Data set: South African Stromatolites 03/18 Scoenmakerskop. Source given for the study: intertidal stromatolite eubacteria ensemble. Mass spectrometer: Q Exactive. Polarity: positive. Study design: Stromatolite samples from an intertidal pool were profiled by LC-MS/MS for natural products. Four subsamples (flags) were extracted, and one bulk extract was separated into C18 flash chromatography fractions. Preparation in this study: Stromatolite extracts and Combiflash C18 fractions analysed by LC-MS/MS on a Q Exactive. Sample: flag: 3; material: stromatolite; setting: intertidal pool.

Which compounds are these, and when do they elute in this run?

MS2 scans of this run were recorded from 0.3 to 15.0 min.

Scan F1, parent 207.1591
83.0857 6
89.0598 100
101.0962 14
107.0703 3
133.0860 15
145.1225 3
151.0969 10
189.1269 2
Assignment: Triethylene glycol monobutyl ether, CCCCOCCOCCOCCO or a close isomer (C10H22O4, [M+H]+). Likely class: Organooxygen compounds. RT 264 s.
Peak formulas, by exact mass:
  151.0969 C6H15O4+ loss of C4H8
  133.0860 C6H13O3+ loss of C4H10O
  101.0962 C6H13O+
  89.0598 C4H9O2+
  83.0857 C6H11+
Candidates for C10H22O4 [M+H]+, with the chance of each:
  Triethylene glycol monobutyl ether, CCCCOCCOCCOCCO, p=0.49
  none of these, p=0.51

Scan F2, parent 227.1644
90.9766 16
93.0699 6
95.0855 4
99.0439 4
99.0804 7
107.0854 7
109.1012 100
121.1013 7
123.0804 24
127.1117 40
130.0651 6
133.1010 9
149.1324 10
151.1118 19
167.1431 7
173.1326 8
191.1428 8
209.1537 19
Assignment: Ion C13H23O3+, likely [M+H]+ of C13H22O3; structure open. RT 246 s.
Peak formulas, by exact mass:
  209.1537 C13H21O2+ loss of H2O
  191.1428 C13H19O+ loss of 2 H2O
  173.1326 C13H17+ loss of 3 H2O
  167.1431 C11H19O+ loss of C2H4O2
  151.1118 C10H15O+ loss of C3H8O2
  149.1324 C11H17+ loss of C2H6O3
  133.1010 C10H13+ loss of C3H10O3
  127.1117 C8H15O+
  123.0804 C8H11O+
  121.1013 C9H13+
  109.1012 C8H13+
  107.0854 C8H11+
  99.0804 C6H11O+
  99.0439 C5H7O2+
  93.0699 C7H9+
Candidates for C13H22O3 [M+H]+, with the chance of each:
  6,6-dimethyl-2,5,10-undecanetrione, CC(=O)CCCC(C)(C)C(=O)CCC(C)=O, p=0.10
  none of these, p=0.90

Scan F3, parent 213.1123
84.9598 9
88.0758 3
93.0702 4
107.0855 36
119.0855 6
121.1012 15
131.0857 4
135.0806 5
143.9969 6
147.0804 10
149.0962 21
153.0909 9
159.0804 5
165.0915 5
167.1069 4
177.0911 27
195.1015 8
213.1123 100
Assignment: Composition C11H17O4+; not identified further. RT 176 s.
Peak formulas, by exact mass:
  213.1123 precursor
  195.1015 C11H15O3+ loss of H2O
  177.0911 C11H13O2+ loss of 2 H2O
  167.1069 C10H15O2+ loss of CH2O2
  165.0915 C10H13O2+ loss of CH4O2
  159.0804 C11H11O+ loss of 3 H2O
  153.0909 C9H13O2+ loss of C2H4O2
  149.0962 C10H13O+ loss of CH2O2 + H2O
  147.0804 C10H11O+ loss of CH6O3
  135.0806 C9H11O+ loss of C2H6O3
  131.0857 C10H11+ loss of CH6O4
  121.1012 C9H13+ loss of C2H4O4
  119.0855 C9H11+ loss of C2H6O4
  107.0855 C8H11+
  93.0702 C7H9+

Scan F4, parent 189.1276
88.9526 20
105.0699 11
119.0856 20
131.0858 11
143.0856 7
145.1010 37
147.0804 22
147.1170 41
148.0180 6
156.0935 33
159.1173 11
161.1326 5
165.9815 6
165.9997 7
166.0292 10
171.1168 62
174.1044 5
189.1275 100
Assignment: Composition C13H17O+; not identified further. RT 256 s.
Peak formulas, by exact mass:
  189.1275 precursor
  171.1168 C13H15+ loss of H2O
  161.1326 C12H17+ loss of CO
  159.1173 C12H15+ loss of CH2O
  156.0935 C12H12+•
  147.1170 C11H15+ loss of C2H2O
  147.0804 C10H11O+ loss of C3H6
  145.1010 C11H13+ loss of C2H4O
  143.0856 C11H11+ loss of C2H6O
  131.0858 C10H11+ loss of C3H6O
  119.0856 C9H11+ loss of C4H6O
  105.0699 C8H9+ loss of C5H8O

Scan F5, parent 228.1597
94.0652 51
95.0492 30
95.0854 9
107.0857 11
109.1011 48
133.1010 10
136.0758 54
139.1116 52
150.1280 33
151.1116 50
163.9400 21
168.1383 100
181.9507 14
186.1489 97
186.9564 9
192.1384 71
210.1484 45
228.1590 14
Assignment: Composition C12H22NO3+; not identified further. RT 236 s.
Peak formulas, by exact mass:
  228.1590 precursor
  210.1484 C12H20NO2+ loss of H2O
  192.1384 C12H18NO+ loss of 2 H2O
  186.1489 C10H20NO2+ loss of C2H2O
  168.1383 C10H18NO+ loss of C2H4O2
  151.1116 C10H15O+ loss of C2H7NO2
  150.1280 C10H16N+ loss of C2H6O3
  139.1116 C9H15O+ loss of C3H7NO2
  133.1010 C10H13+ loss of C2H9NO3
  109.1011 C8H13+
  107.0857 C8H11+
  95.0854 C7H11+
  95.0492 C6H7O+
  94.0652 C6H8N+

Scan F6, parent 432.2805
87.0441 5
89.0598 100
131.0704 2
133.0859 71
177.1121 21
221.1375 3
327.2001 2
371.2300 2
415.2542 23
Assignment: Nonaethylene glycol, OCCOCCOCCOCCOCCOCCOCCOCCOCCO or a close isomer (C18H38O10, [M+NH4]+). Likely class: Organooxygen compounds. RT 212 s.
Peak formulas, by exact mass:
  415.2542 C18H39O10+ loss of NH3
  177.1121 C8H17O4+
  133.0859 C6H13O3+
  89.0598 C4H9O2+
  87.0441 C4H7O2+
Candidates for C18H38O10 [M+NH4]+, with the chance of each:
  Nonaethylene glycol, OCCOCCOCCOCCOCCOCCOCCOCCOCCO, p=0.44
  none of these, p=0.56

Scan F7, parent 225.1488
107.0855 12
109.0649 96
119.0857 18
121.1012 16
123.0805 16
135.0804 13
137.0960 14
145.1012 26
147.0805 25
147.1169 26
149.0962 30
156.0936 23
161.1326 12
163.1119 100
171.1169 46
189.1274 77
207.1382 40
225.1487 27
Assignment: Composition C13H21O3+; not identified further. RT 255 s.
Peak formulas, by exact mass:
  225.1487 precursor
  207.1382 C13H19O2+ loss of H2O
  189.1274 C13H17O+ loss of 2 H2O
  171.1169 C13H15+ loss of 3 H2O
  163.1119 C11H15O+ loss of C2H6O2
  161.1326 C12H17+ loss of CH2O2 + H2O
  156.0936 C12H12+•
  149.0962 C10H13O+ loss of C3H8O2
  147.1169 C11H15+ loss of C2H6O3
  147.0805 C10H11O+ loss of C3H10O2
  145.1012 C11H13+ loss of C2H8O3
  137.0960 C9H13O+ loss of C4H8O2
  135.0804 C9H11O+ loss of C4H10O2
  123.0805 C8H11O+
  121.1012 C9H13+
  119.0857 C9H11+
  109.0649 C7H9O+
  107.0855 C8H11+
